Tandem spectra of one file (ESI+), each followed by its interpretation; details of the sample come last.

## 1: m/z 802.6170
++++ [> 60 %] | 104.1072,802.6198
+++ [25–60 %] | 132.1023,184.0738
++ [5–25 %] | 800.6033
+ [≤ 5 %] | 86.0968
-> Likely formula C48H83NO8 ([M+H]+, ion C48H84NO8+). Likely class: Glycerolipids. Eluted at 22.6 min.
Annotated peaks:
- 104.1072 C5H14NO+
- 132.1023 C6H14NO2+
- 802.6198 precursor

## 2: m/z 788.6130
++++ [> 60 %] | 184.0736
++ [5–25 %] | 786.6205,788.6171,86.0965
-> Likely formula C44H86NO8P ([M+H]+, ion C44H87NO8P+). Likely class: Glycerophospholipids. Eluted at 22.7 min.
Annotated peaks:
- 86.0965 C5H12N+
- 788.6171 precursor

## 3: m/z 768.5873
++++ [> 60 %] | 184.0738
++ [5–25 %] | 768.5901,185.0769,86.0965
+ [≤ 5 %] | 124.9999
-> Lipid: PC O-36:4 (C44H82NO7P, [M+H]+). Eluted at 22.8 min.
Annotated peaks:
- 86.0965 C5H12N+
- 124.9999 C2H6O4P+
- 768.5901 precursor

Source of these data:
Source: Orbicella faveolata
Mass spectrometer: impact II
Preparation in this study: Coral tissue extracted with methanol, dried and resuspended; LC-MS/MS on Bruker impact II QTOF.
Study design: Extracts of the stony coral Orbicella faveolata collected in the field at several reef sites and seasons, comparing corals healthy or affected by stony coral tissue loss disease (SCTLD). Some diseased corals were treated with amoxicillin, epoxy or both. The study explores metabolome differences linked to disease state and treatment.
Setting: ECA
Health: healthy (SCTLD absent)
Time: Fall
Material: coral tissue extract
Treatment: amoxicillin and epoxy
Study: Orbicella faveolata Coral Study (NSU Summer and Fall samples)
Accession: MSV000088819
